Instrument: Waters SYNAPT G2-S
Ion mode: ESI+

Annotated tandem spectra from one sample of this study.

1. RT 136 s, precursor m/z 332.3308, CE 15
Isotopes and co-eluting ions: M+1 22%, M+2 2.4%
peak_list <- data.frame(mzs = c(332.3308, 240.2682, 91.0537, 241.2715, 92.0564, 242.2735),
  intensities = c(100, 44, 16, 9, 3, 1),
  assignment = c("precursor", "C16H34N+ (loss of C7H8)", "C7H7+", NA, NA, NA))
Annotation?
Benzyl-dimethyl-tetradecylammonium, CCCCCCCCCCCCCC[N+](C)(C)Cc1ccccc1 or a close isomer (C23H42N, [M]+). Class: Benzene and substituted derivatives.
Structure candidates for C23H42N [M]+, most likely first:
  Benzyl-dimethyl-tetradecylammonium, CCCCCCCCCCCCCC[N+](C)(C)Cc1ccccc1, p=0.97
  none of these, p=0.03

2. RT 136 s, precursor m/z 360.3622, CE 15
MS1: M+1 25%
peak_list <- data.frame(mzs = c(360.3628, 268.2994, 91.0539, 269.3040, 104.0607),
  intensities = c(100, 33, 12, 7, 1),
  assignment = c("precursor", "C18H38N+ (loss of C7H8)", "C7H7+", NA, NA))
Best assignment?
Composition C25H46N+; not identified further. Class: Benzene and substituted derivatives.

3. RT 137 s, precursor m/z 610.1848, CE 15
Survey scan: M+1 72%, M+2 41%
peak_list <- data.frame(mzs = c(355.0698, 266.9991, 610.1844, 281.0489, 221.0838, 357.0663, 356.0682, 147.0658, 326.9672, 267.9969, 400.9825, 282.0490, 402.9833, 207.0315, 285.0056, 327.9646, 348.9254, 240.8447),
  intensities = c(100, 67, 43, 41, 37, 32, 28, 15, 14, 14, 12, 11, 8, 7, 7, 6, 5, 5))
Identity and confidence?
Not annotated.

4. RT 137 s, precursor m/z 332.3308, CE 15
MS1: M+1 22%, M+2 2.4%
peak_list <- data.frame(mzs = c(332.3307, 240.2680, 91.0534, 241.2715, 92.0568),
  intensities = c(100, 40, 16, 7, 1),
  assignment = c("precursor", "C16H34N+ (loss of C7H8)", "C7H7+", NA, NA))
What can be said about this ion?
Benzyl-dimethyl-tetradecylammonium, CCCCCCCCCCCCCC[N+](C)(C)Cc1ccccc1 or a close isomer (C23H42N, [M]+). Class: Benzene and substituted derivatives.
Structure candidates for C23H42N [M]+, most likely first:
  Benzyl-dimethyl-tetradecylammonium, CCCCCCCCCCCCCC[N+](C)(C)Cc1ccccc1, p=0.97
  none of these, p=0.03

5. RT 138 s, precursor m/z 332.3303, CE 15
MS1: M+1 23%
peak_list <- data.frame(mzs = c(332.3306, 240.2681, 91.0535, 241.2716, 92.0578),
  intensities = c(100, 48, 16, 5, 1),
  assignment = c("precursor", "C16H34N+ (loss of C7H8)", "C7H7+", NA, NA))
What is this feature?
Benzyl-dimethyl-tetradecylammonium, CCCCCCCCCCCCCC[N+](C)(C)Cc1ccccc1 or a close isomer (C23H42N, [M]+). Class: Benzene and substituted derivatives.
Structure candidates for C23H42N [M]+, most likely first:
  Benzyl-dimethyl-tetradecylammonium, CCCCCCCCCCCCCC[N+](C)(C)Cc1ccccc1, p=0.97
  none of these, p=0.03

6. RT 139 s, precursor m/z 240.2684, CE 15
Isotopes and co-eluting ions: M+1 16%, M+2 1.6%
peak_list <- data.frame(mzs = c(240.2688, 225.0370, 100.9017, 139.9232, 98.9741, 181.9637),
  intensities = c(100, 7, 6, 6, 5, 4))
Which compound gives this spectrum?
No confident match or formula.

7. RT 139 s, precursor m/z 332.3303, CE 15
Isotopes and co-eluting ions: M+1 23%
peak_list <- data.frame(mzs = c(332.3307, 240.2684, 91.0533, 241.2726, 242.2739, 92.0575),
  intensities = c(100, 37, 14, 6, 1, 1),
  assignment = c("precursor", "C16H34N+ (loss of C7H8)", "C7H7+", NA, NA, NA))
Annotation?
Benzyl-dimethyl-tetradecylammonium, CCCCCCCCCCCCCC[N+](C)(C)Cc1ccccc1 or a close isomer (C23H42N, [M]+). Class: Benzene and substituted derivatives.
Structure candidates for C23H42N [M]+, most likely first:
  Benzyl-dimethyl-tetradecylammonium, CCCCCCCCCCCCCC[N+](C)(C)Cc1ccccc1, p=0.97
  none of these, p=0.03

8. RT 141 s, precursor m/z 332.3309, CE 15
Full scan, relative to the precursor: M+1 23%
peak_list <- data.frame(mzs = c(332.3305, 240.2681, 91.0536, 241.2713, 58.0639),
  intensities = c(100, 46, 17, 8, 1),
  assignment = c("precursor", "C16H34N+ (loss of C7H8)", "C7H7+", NA, NA))
Which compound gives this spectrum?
Benzyl-dimethyl-tetradecylammonium, CCCCCCCCCCCCCC[N+](C)(C)Cc1ccccc1 or a close isomer (C23H42N, [M]+). Class: Benzene and substituted derivatives.
Structure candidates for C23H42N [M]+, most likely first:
  Benzyl-dimethyl-tetradecylammonium, CCCCCCCCCCCCCC[N+](C)(C)Cc1ccccc1, p=0.97
  none of these, p=0.03

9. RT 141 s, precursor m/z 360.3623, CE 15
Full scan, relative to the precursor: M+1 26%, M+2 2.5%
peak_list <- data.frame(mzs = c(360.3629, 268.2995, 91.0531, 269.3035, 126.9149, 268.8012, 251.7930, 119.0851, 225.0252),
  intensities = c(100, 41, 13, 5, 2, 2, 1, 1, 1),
  assignment = c("precursor", "C18H38N+ (loss of C7H8)", "C7H7+", NA, NA, NA, NA, NA, NA))
Annotation?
Cetalkonium, CCCCCCCCCCCCCCCC[N+](C)(C)Cc1ccccc1 or a close isomer (C25H46N, [M]+). Class: Benzene and substituted derivatives.
Structure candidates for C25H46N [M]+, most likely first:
  Cetalkonium, CCCCCCCCCCCCCCCC[N+](C)(C)Cc1ccccc1, p=0.96
  none of these, p=0.04

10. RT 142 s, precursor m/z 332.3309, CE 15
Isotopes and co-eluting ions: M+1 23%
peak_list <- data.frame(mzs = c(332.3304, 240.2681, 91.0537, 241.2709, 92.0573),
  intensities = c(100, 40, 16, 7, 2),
  assignment = c("precursor", "C16H34N+ (loss of C7H8)", "C7H7+", NA, NA))
What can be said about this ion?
Benzyl-dimethyl-tetradecylammonium, CCCCCCCCCCCCCC[N+](C)(C)Cc1ccccc1 or a close isomer (C23H42N, [M]+). Class: Benzene and substituted derivatives.
Structure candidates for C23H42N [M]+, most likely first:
  Benzyl-dimethyl-tetradecylammonium, CCCCCCCCCCCCCC[N+](C)(C)Cc1ccccc1, p=0.97
  none of these, p=0.03

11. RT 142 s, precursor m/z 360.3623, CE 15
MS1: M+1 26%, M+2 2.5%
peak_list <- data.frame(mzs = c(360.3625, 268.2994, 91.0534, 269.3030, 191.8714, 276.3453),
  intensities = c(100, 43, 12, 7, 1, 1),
  assignment = c("precursor", "C18H38N+ (loss of C7H8)", "C7H7+", NA, NA, NA))
Best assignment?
Cetalkonium, CCCCCCCCCCCCCCCC[N+](C)(C)Cc1ccccc1 or a close isomer (C25H46N, [M]+). Class: Benzene and substituted derivatives.
Structure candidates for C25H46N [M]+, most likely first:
  Cetalkonium, CCCCCCCCCCCCCCCC[N+](C)(C)Cc1ccccc1, p=0.96
  none of these, p=0.04

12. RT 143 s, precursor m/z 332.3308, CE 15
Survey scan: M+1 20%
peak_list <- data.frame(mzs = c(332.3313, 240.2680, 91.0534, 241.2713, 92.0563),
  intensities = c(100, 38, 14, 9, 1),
  assignment = c("precursor", "C16H34N+ (loss of C7H8)", "C7H7+", NA, NA))
What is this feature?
Benzyl-dimethyl-tetradecylammonium, CCCCCCCCCCCCCC[N+](C)(C)Cc1ccccc1 or a close isomer (C23H42N, [M]+). Class: Benzene and substituted derivatives.
Structure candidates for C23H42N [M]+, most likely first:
  Benzyl-dimethyl-tetradecylammonium, CCCCCCCCCCCCCC[N+](C)(C)Cc1ccccc1, p=0.97
  none of these, p=0.03

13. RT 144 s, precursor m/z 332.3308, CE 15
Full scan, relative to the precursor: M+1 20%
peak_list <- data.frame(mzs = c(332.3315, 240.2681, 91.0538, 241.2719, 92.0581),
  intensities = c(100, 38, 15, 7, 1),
  assignment = c("precursor", "C16H34N+ (loss of C7H8)", "C7H7+", NA, NA))
Best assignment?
Benzyl-dimethyl-tetradecylammonium, CCCCCCCCCCCCCC[N+](C)(C)Cc1ccccc1 or a close isomer (C23H42N, [M]+). Class: Benzene and substituted derivatives.
Structure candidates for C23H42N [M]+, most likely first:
  Benzyl-dimethyl-tetradecylammonium, CCCCCCCCCCCCCC[N+](C)(C)Cc1ccccc1, p=0.97
  none of these, p=0.03

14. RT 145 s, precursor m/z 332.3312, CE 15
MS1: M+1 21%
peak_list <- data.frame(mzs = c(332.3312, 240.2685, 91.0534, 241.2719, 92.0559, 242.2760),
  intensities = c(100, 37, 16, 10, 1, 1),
  assignment = c("precursor", "C16H34N+ (loss of C7H8)", "C7H7+", NA, NA, NA))
What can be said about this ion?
Benzyl-dimethyl-tetradecylammonium, CCCCCCCCCCCCCC[N+](C)(C)Cc1ccccc1 or a close isomer (C23H42N, [M]+). Class: Benzene and substituted derivatives.
Structure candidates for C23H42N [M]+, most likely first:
  Benzyl-dimethyl-tetradecylammonium, CCCCCCCCCCCCCC[N+](C)(C)Cc1ccccc1, p=0.97
  none of these, p=0.03

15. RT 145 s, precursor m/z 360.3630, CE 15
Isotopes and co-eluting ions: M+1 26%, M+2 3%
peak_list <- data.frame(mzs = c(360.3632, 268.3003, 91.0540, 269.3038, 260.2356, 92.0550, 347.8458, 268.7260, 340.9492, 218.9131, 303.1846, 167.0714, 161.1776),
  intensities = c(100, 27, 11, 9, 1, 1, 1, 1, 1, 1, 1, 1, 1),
  assignment = c("precursor", "C18H38N+ (loss of C7H8)", "C7H7+", NA, "C18H30N+ (loss of C7H16)", NA, NA, NA, NA, NA, NA, NA, NA))
What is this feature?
Cetalkonium, CCCCCCCCCCCCCCCC[N+](C)(C)Cc1ccccc1 or a close isomer (C25H46N, [M]+). Class: Benzene and substituted derivatives.
Structure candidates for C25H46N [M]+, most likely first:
  Cetalkonium, CCCCCCCCCCCCCCCC[N+](C)(C)Cc1ccccc1, p=0.96
  none of these, p=0.04

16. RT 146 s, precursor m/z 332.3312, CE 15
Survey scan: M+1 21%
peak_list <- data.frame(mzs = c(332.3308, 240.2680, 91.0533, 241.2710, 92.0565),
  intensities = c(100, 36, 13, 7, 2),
  assignment = c("precursor", "C16H34N+ (loss of C7H8)", "C7H7+", NA, NA))
Which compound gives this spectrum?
Benzyl-dimethyl-tetradecylammonium, CCCCCCCCCCCCCC[N+](C)(C)Cc1ccccc1 or a close isomer (C23H42N, [M]+). Class: Benzene and substituted derivatives.
Structure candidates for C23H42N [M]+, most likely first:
  Benzyl-dimethyl-tetradecylammonium, CCCCCCCCCCCCCC[N+](C)(C)Cc1ccccc1, p=0.97
  none of these, p=0.03

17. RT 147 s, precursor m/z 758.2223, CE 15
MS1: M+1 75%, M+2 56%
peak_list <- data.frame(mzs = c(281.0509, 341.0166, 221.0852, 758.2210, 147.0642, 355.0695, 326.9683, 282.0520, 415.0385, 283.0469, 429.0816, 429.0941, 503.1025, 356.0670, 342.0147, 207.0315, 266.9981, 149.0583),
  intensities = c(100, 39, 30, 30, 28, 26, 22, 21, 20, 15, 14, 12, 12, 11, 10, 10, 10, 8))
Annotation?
Unassigned.

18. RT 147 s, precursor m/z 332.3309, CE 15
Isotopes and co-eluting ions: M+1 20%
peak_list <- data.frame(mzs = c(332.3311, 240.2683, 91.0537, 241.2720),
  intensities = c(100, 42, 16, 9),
  assignment = c("precursor", "C16H34N+ (loss of C7H8)", "C7H7+", NA))
Identity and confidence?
Benzyl-dimethyl-tetradecylammonium, CCCCCCCCCCCCCC[N+](C)(C)Cc1ccccc1 or a close isomer (C23H42N, [M]+). Class: Benzene and substituted derivatives.
Structure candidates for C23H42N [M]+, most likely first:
  Benzyl-dimethyl-tetradecylammonium, CCCCCCCCCCCCCC[N+](C)(C)Cc1ccccc1, p=0.97
  none of these, p=0.03

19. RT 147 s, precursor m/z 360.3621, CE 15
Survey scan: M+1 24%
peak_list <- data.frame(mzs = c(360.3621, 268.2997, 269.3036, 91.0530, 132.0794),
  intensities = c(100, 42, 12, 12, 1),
  assignment = c("precursor", "C18H38N+ (loss of C7H8)", NA, "C7H7+", NA))
Best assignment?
Composition C25H46N+; not identified further. Class: Benzene and substituted derivatives.

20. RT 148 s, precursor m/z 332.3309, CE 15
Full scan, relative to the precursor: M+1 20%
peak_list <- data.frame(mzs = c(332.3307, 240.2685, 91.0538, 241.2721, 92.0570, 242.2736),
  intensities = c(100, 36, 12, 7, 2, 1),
  assignment = c("precursor", "C16H34N+ (loss of C7H8)", "C7H7+", NA, NA, NA))
Best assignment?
Benzyl-dimethyl-tetradecylammonium, CCCCCCCCCCCCCC[N+](C)(C)Cc1ccccc1 or a close isomer (C23H42N, [M]+). Class: Benzene and substituted derivatives.
Structure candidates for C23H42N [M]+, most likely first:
  Benzyl-dimethyl-tetradecylammonium, CCCCCCCCCCCCCC[N+](C)(C)Cc1ccccc1, p=0.97
  none of these, p=0.03

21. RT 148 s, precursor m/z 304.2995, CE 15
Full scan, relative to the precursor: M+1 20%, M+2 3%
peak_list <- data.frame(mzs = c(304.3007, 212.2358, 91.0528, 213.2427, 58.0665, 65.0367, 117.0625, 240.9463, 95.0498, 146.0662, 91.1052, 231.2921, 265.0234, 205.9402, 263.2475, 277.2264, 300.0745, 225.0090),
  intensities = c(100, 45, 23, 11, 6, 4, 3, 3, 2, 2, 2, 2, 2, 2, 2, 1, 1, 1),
  assignment = c("precursor", "C14H30N+ (loss of C7H8)", "C7H7+", NA, "C3H8N+", "C5H5+", NA, NA, NA, NA, NA, NA, NA, NA, NA, NA, NA, NA))
What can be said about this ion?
Benzododecinium, CCCCCCCCCCCC[N+](C)(C)Cc1ccccc1 or a close isomer (C21H38N, [M]+). Class: Benzene and substituted derivatives.
Structure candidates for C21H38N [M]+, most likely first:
  Benzododecinium, CCCCCCCCCCCC[N+](C)(C)Cc1ccccc1, p=0.92
  none of these, p=0.08

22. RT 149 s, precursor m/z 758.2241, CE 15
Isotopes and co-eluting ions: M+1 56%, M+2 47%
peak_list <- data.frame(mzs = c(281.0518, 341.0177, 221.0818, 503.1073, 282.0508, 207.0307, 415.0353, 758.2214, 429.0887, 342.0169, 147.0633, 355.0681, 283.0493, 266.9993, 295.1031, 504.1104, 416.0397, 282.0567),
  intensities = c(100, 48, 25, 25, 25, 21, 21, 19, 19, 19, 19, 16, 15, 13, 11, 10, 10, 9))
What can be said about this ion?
Unknown.

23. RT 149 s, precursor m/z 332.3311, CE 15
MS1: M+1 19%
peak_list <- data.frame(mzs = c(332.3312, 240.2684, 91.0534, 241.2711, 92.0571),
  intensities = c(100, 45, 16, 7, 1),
  assignment = c("precursor", "C16H34N+ (loss of C7H8)", "C7H7+", NA, NA))
Which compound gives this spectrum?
Benzyl-dimethyl-tetradecylammonium, CCCCCCCCCCCCCC[N+](C)(C)Cc1ccccc1 or a close isomer (C23H42N, [M]+). Class: Benzene and substituted derivatives.
Structure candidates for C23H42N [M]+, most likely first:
  Benzyl-dimethyl-tetradecylammonium, CCCCCCCCCCCCCC[N+](C)(C)Cc1ccccc1, p=0.97
  none of these, p=0.03

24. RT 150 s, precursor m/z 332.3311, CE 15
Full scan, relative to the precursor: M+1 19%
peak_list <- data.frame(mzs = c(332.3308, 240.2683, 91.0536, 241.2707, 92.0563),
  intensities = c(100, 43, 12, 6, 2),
  assignment = c("precursor", "C16H34N+ (loss of C7H8)", "C7H7+", NA, NA))
Identity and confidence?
Benzyl-dimethyl-tetradecylammonium, CCCCCCCCCCCCCC[N+](C)(C)Cc1ccccc1 or a close isomer (C23H42N, [M]+). Class: Benzene and substituted derivatives.
Structure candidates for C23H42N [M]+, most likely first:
  Benzyl-dimethyl-tetradecylammonium, CCCCCCCCCCCCCC[N+](C)(C)Cc1ccccc1, p=0.97
  none of these, p=0.03

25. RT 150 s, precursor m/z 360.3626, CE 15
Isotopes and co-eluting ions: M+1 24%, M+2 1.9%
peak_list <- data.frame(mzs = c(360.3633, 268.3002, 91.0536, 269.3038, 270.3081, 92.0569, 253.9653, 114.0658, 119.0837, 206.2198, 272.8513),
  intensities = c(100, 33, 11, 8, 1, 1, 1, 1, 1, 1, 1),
  assignment = c("precursor", "C18H38N+ (loss of C7H8)", "C7H7+", NA, NA, NA, NA, NA, NA, NA, NA))
What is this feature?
Cetalkonium, CCCCCCCCCCCCCCCC[N+](C)(C)Cc1ccccc1 or a close isomer (C25H46N, [M]+). Class: Benzene and substituted derivatives.
Structure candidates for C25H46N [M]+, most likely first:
  Cetalkonium, CCCCCCCCCCCCCCCC[N+](C)(C)Cc1ccccc1, p=0.96
  none of these, p=0.04

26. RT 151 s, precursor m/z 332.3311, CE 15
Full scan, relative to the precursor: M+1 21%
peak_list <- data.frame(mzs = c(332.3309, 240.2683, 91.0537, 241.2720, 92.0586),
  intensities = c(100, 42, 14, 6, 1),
  assignment = c("precursor", "C16H34N+ (loss of C7H8)", "C7H7+", NA, NA))
Best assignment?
Benzyl-dimethyl-tetradecylammonium, CCCCCCCCCCCCCC[N+](C)(C)Cc1ccccc1 or a close isomer (C23H42N, [M]+). Class: Benzene and substituted derivatives.
Structure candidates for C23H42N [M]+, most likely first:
  Benzyl-dimethyl-tetradecylammonium, CCCCCCCCCCCCCC[N+](C)(C)Cc1ccccc1, p=0.97
  none of these, p=0.03

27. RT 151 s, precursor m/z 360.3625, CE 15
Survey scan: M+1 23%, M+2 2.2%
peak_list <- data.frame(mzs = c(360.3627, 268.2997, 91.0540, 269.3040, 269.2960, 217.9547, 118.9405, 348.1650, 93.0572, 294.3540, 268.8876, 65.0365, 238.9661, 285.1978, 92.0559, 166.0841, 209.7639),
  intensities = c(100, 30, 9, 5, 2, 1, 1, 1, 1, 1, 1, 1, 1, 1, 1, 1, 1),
  assignment = c("precursor", "C18H38N+ (loss of C7H8)", "C7H7+", NA, NA, NA, NA, NA, NA, NA, NA, NA, NA, NA, NA, NA, NA))
Identity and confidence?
Cetalkonium, CCCCCCCCCCCCCCCC[N+](C)(C)Cc1ccccc1 or a close isomer (C25H46N, [M]+). Class: Benzene and substituted derivatives.
Structure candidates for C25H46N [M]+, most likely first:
  Cetalkonium, CCCCCCCCCCCCCCCC[N+](C)(C)Cc1ccccc1, p=0.94
  none of these, p=0.06

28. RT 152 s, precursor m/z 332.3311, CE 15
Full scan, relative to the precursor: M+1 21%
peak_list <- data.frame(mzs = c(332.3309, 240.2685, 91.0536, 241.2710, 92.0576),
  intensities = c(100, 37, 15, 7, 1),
  assignment = c("precursor", "C16H34N+ (loss of C7H8)", "C7H7+", NA, NA))
Best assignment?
Benzyl-dimethyl-tetradecylammonium, CCCCCCCCCCCCCC[N+](C)(C)Cc1ccccc1 or a close isomer (C23H42N, [M]+). Class: Benzene and substituted derivatives.
Structure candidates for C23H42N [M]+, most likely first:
  Benzyl-dimethyl-tetradecylammonium, CCCCCCCCCCCCCC[N+](C)(C)Cc1ccccc1, p=0.97
  none of these, p=0.03

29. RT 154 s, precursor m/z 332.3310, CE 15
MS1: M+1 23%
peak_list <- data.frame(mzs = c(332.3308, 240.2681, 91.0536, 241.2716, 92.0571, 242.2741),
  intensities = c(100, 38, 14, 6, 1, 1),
  assignment = c("precursor", "C16H34N+ (loss of C7H8)", "C7H7+", NA, NA, NA))
Best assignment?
Benzyl-dimethyl-tetradecylammonium, CCCCCCCCCCCCCC[N+](C)(C)Cc1ccccc1 or a close isomer (C23H42N, [M]+). Class: Benzene and substituted derivatives.
Structure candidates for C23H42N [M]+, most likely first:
  Benzyl-dimethyl-tetradecylammonium, CCCCCCCCCCCCCC[N+](C)(C)Cc1ccccc1, p=0.97
  none of these, p=0.03
